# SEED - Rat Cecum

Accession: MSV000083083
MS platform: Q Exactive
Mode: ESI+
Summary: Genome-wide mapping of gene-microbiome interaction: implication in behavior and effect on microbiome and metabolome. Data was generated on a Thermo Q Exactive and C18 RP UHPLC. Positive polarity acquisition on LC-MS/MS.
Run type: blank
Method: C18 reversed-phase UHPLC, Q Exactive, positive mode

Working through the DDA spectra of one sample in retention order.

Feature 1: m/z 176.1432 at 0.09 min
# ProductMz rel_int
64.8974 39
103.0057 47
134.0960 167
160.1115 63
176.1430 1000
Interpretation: Ion formula C12H18N+; adduct and structure open. Estimated probability 0.98.

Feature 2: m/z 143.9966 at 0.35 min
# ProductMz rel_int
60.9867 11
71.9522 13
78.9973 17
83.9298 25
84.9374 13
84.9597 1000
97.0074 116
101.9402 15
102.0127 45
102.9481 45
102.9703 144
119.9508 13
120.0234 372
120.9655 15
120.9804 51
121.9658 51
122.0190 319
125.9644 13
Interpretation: Unknown.

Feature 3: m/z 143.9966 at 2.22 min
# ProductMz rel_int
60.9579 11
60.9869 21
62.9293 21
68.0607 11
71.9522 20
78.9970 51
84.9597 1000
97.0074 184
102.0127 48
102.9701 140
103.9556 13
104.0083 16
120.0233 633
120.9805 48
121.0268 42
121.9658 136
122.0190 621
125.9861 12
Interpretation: No annotation.

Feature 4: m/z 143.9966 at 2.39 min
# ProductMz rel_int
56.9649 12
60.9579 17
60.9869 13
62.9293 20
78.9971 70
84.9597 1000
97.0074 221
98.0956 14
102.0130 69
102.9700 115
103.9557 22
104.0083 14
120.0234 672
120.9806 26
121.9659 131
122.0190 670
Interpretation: Unknown.

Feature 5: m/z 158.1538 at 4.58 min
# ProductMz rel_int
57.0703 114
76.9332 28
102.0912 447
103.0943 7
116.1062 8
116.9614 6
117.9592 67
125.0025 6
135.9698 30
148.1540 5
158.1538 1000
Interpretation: C9H20NO+; most likely C9H19NO as [M+H]+. No structure assigned. Estimated probability 0.97.

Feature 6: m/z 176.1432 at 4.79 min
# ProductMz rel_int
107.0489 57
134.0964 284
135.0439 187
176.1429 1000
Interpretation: Ion formula C12H18N+; adduct and structure open. Estimated probability 0.97.

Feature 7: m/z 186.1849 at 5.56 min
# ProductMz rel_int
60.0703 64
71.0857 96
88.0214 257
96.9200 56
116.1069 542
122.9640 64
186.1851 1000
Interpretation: C11H24NO+; most likely C11H23NO as [M+H]+. No structure assigned. Estimated probability 0.97.
Ranked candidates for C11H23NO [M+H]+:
CCC(C)CNC(=O)C(C)C(C)C (in silico): 12%
N-[(2S)-2-methylbutyl]hexanamide, CCCCCC(=O)NCC(C)CC: 8%
3-methyl-N-(2-methylbutyl)pentanamide, CCC(C)CNC(=O)CC(C)CC: 8%
N-pentylhexanamide, CCCCCNC(=O)CCCCC: 7%
none of these: 65%

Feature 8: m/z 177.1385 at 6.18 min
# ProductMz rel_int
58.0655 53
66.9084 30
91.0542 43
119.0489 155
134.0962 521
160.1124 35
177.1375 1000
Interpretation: Fragments: 160.1124 C11H14N+, 134.0962 C9H12N+, 91.0542 C7H7+, 58.0655 C3H8N+. C11H17N2+; most likely C11H16N2 as [M+H]+. No structure assigned. Estimated probability 0.89.
Ranked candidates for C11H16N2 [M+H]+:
1-(3-Methylphenyl)piperazine, Cc1cccc(N2CCNCC2)c1: 20%
1-(4-methylphenyl)piperazine, Cc1ccc(N2CCNCC2)cc1: 5%
Ortho-Methylphenylpiperazine, Cc1ccccc1N1CCNCC1: 3%
1-methyl-3-phenylpiperazine, CN1CCNC(c2ccccc2)C1: 3%
none of these: 69%

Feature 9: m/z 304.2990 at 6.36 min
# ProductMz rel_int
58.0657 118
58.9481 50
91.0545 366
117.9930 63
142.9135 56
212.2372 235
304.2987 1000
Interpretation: Benzododecinium, CCCCCCCCCCCC[N+](C)(C)Cc1ccccc1 or a close isomer (C21H38N, [M]+). Class: Benzene and substituted derivatives. Estimated probability 0.95.
Ranked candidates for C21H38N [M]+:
Benzododecinium, CCCCCCCCCCCC[N+](C)(C)Cc1ccccc1: 95%
none of these: 5%

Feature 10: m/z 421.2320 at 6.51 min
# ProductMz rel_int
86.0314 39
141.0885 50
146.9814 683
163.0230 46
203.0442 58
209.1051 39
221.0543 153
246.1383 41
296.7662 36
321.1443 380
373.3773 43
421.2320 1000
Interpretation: C18H39NaO7P+; most likely C18H39O7P as [M+Na]+. No structure assigned. Class: Organic phosphoric acids and derivatives. Estimated probability 0.99.
Ranked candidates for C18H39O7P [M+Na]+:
Tri(butoxyethyl)phosphate, CCCCOCCOP(=O)(OCCOCCCC)OCCOCCCC: 17%
none of these: 83%

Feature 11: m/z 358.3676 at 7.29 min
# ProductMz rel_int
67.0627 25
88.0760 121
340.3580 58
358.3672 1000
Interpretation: Ion formula C22H48NO2+; adduct and structure open. Estimated probability 1.00.
Ranked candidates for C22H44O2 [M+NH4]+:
behenic-acid, CCCCCCCCCCCCCCCCCCCCCC(=O)O: 26%
none of these: 74%

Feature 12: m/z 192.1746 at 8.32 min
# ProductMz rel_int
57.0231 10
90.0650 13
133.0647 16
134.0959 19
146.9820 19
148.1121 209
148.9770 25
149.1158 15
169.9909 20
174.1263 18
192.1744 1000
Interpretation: Ion formula C13H22N+; adduct and structure open. Estimated probability 1.00.
